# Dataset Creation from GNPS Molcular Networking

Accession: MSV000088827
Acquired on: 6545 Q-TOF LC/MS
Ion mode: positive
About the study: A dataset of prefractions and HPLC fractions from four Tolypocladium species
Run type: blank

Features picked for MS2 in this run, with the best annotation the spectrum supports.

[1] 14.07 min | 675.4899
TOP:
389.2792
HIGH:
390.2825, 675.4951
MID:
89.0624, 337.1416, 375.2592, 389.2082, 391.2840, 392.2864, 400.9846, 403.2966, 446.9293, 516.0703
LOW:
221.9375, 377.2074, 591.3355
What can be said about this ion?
No confident match or formula.

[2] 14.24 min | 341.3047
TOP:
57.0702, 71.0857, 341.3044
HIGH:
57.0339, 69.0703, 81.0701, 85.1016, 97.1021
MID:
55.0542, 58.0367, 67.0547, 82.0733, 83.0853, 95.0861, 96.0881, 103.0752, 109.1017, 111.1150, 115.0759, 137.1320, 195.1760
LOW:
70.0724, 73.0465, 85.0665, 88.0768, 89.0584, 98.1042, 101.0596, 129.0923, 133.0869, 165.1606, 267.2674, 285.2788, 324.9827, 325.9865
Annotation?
Composition C21H41O3+; not identified further.
Annotated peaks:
  m/z 341.3044 C21H41O3+ precursor
  m/z 137.1320 C10H17+
  m/z 115.0759 C6H11O2+
  m/z 109.1017 C8H13+
  m/z 103.0752 C5H11O2+
  m/z 97.1021 C7H13+
  m/z 95.0861 C7H11+
  m/z 85.1016 C6H13+
  m/z 83.0853 C6H11+
  m/z 81.0701 C6H9+
  m/z 71.0857 C5H11+
  m/z 69.0703 C5H9+
  m/z 67.0547 C5H7+
  m/z 57.0702 C4H9+
  m/z 57.0339 C3H5O+
  m/z 55.0542 C4H7+

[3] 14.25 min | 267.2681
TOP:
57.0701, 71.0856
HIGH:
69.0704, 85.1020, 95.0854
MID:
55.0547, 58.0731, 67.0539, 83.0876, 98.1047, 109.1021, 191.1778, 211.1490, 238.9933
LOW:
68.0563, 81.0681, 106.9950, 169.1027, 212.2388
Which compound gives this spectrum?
Composition C18H35O+; not identified further. Class: Fatty Acyls.
Annotated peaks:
  m/z 109.1021 C8H13+
  m/z 95.0854 C7H11+
  m/z 85.1020 C6H13+
  m/z 71.0856 C5H11+
  m/z 69.0704 C5H9+
  m/z 67.0539 C5H7+
  m/z 57.0701 C4H9+
  m/z 55.0547 C4H7+

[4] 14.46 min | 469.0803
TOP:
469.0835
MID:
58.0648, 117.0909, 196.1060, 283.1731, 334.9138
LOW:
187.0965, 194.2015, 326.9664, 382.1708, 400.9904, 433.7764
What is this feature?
Unassigned.

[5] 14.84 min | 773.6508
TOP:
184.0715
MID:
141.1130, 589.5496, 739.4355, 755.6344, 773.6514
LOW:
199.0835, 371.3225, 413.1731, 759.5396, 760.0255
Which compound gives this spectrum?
SM 39:1;O2, C44H89N2O6P, [M+H]+; sphingomyelin by its class-specific fragments.

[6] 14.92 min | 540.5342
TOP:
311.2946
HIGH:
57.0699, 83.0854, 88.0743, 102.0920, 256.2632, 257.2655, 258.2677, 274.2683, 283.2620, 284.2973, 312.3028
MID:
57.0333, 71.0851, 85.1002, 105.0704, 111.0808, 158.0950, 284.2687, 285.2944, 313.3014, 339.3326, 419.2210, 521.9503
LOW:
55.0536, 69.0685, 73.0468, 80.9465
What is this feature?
Composition C34H70NO3+; not identified further.
Annotated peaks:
  m/z 311.2946 C20H39O2+
  m/z 283.2620 C18H35O2+
  m/z 256.2632 C16H34NO+
  m/z 111.0808 C7H11O+
  m/z 105.0704 C8H9+
  m/z 102.0920 C5H12NO+
  m/z 85.1002 C6H13+
  m/z 83.0854 C6H11+
  m/z 71.0851 C5H11+
  m/z 57.0699 C4H9+
  m/z 57.0333 C3H5O+

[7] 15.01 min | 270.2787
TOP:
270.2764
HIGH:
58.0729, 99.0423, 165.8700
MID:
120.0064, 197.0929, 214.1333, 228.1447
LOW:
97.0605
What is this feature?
Unknown.

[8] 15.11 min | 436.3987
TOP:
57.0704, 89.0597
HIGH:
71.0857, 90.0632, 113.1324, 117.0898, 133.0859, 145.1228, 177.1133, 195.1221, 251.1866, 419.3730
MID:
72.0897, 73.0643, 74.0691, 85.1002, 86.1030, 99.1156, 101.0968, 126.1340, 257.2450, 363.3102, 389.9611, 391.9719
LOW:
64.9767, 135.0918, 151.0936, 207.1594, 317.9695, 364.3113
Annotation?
Likely formula C24H50O5 ([M+NH4]+, ion C24H54NO5+). Class: Organooxygen compounds.
Annotated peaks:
  m/z 419.3730 C24H51O5+ (loss of NH3)
  m/z 363.3102 C20H43O5+ (loss of C4H11N)
  m/z 251.1866 C12H27O5+
  m/z 195.1221 C8H19O5+
  m/z 145.1228 C8H17O2+
  m/z 113.1324 C8H17+
  m/z 101.0968 C6H13O+
  m/z 85.1002 C6H13+
  m/z 73.0643 C4H9O+
  m/z 71.0857 C5H11+
  m/z 57.0704 C4H9+
Possible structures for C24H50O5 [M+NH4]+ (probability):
  2-[2-[2-(2-hexadecoxyethoxy)ethoxy]ethoxy]ethanol, CCCCCCCCCCCCCCCCOCCOCCOCCOCCO 30%
  other 70%

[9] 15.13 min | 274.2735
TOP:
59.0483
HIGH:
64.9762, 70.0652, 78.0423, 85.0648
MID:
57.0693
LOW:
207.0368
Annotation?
Composition C16H36NO2+; not identified further.
Annotated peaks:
  m/z 85.0648 C5H9O+
  m/z 70.0652 C4H8N+
  m/z 59.0483 C3H7O+
  m/z 57.0693 C4H9+
Possible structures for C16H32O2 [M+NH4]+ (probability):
  Ethyl myristate, CCCCCCCCCCCCCC(=O)OCC 30%
  Butyl laurate, CCCCCCCCCCCC(=O)OCCCC 8%
  Hexyl decanoate, CCCCCCCCCC(=O)OCCCCCC 5%
  Octyl octanoate, CCCCCCCCOC(=O)CCCCCCC 5%
  other 52%

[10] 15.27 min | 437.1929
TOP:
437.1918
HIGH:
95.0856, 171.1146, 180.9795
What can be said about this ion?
Composition C24H30NaO6+; not identified further.
Annotated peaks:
  m/z 437.1918 C24H30NaO6+ precursor
  m/z 95.0856 C7H11+

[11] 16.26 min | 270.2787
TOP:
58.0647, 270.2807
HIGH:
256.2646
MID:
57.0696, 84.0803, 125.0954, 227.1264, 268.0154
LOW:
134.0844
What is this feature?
Composition C17H36NO+; not identified further.
Annotated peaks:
  m/z 270.2807 C17H36NO+ precursor
  m/z 256.2646 C16H34NO+ (loss of CH2)
  m/z 125.0954 C8H13O+
  m/z 84.0803 C5H10N+
  m/z 58.0647 C3H8N+
  m/z 57.0696 C4H9+
